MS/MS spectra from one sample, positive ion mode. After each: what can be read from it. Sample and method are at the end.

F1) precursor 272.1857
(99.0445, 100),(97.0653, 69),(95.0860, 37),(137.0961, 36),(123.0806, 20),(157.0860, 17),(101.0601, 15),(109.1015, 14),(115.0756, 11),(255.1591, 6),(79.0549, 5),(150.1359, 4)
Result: Ion formula C14H26NO4+; adduct and structure open. Confidence 1.00. Retention time: 7.6 min.
Annotated peaks: 255.1591: C14H23O4+ loss of NH3 | 157.0860: C8H13O3+ | 115.0756: C6H11O2+ | 109.1015: C8H13+ | 101.0601: C5H9O2+ | 99.0445: C5H7O2+ | 97.0653: C6H9O+ | 95.0860: C7H11+ | 79.0549: C6H7+

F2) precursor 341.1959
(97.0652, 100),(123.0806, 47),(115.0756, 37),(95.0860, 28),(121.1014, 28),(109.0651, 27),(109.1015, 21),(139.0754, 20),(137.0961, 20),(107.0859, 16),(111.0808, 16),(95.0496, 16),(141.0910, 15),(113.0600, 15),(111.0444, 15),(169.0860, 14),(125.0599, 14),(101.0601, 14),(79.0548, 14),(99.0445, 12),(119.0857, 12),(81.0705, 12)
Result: Best ion formula, uncertain: C18H29O6+. Confidence 0.80. Retention time: 7.6 min.
Annotated peaks: 169.0860: C9H13O3+ | 141.0910: C8H13O2+ | 139.0754: C8H11O2+ | 125.0599: C7H9O2+ | 119.0857: C9H11+ | 115.0756: C6H11O2+ | 113.0600: C6H9O2+ | 111.0808: C7H11O+ | 111.0444: C6H7O2+ | 109.1015: C8H13+ | 109.0651: C7H9O+ | 107.0859: C8H11+ | 101.0601: C5H9O2+ | 99.0445: C5H7O2+ | 97.0652: C6H9O+ | 95.0860: C7H11+ | 95.0496: C6H7O+ | 81.0705: C6H9+ | 79.0548: C6H7+

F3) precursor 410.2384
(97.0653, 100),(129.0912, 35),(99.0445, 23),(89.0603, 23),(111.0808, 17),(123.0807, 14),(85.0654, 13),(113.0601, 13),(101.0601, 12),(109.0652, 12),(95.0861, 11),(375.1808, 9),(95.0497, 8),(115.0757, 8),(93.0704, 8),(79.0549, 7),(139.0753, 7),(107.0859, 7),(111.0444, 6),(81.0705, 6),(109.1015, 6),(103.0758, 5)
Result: Ion C18H36NO9+, likely [M+NH4]+ of C18H32O9; structure open. Confidence 0.99. Retention time: 7.7 min.
Annotated peaks: 139.0753: C8H11O2+ | 129.0912: C7H13O2+ | 115.0757: C6H11O2+ | 113.0601: C6H9O2+ | 111.0808: C7H11O+ | 111.0444: C6H7O2+ | 109.1015: C8H13+ | 109.0652: C7H9O+ | 107.0859: C8H11+ | 103.0758: C5H11O2+ | 101.0601: C5H9O2+ | 99.0445: C5H7O2+ | 97.0653: C6H9O+ | 95.0861: C7H11+ | 95.0497: C6H7O+ | 93.0704: C7H9+ | 89.0603: C4H9O2+ | 85.0654: C5H9O+ | 81.0705: C6H9+ | 79.0549: C6H7+

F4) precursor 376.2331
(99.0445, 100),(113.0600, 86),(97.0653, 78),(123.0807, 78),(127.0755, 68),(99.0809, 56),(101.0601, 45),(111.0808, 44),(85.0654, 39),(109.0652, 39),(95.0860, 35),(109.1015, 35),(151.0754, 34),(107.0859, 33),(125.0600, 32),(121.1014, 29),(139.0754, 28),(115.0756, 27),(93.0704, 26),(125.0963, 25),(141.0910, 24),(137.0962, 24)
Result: Ion C18H34NO7+, likely [M+NH4]+ of C18H30O7; structure open. Confidence 0.90. Retention time: 7.7 min.
Annotated peaks: 151.0754: C9H11O2+ | 141.0910: C8H13O2+ | 139.0754: C8H11O2+ | 127.0755: C7H11O2+ | 125.0600: C7H9O2+ | 115.0756: C6H11O2+ | 113.0600: C6H9O2+ | 111.0808: C7H11O+ | 109.1015: C8H13+ | 109.0652: C7H9O+ | 107.0859: C8H11+ | 101.0601: C5H9O2+ | 99.0809: C6H11O+ | 99.0445: C5H7O2+ | 97.0653: C6H9O+ | 95.0860: C7H11+ | 93.0704: C7H9+ | 85.0654: C5H9O+

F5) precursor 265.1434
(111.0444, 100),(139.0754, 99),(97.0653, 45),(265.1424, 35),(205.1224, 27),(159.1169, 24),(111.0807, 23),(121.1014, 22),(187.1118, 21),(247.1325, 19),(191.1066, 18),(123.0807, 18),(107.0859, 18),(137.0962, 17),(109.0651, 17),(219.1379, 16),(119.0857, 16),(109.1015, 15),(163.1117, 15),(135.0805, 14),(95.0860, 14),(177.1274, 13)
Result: Ion formula C15H21O4+; adduct and structure open. Confidence 1.00. Retention time: 7.7 min.
Annotated peaks: 265.1424: C15H21O4+ precursor | 219.1379: C14H19O2+ loss of CH2O2 | 205.1224: C13H17O2+ loss of C2H4O2 | 191.1066: C12H15O2+ loss of C3H6O2 | 187.1118: C13H15O+ loss of C2H6O3 | 177.1274: C12H17O+ loss of C3H4O3 | 163.1117: C11H15O+ | 159.1169: C12H15+ | 139.0754: C8H11O2+ | 119.0857: C9H11+ | 111.0807: C7H11O+ | 111.0444: C6H7O2+ | 109.1015: C8H13+ | 109.0651: C7H9O+ | 107.0859: C8H11+ | 97.0653: C6H9O+ | 95.0860: C7H11+

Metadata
Source given for the study: environmental samples
Acquired on: Q Exactive
Preparation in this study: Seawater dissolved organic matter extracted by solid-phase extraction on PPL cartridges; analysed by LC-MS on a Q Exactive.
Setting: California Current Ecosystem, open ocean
Extract: solid-phase extraction, PPL cartridge
Material: seawater dissolved organic matter
Data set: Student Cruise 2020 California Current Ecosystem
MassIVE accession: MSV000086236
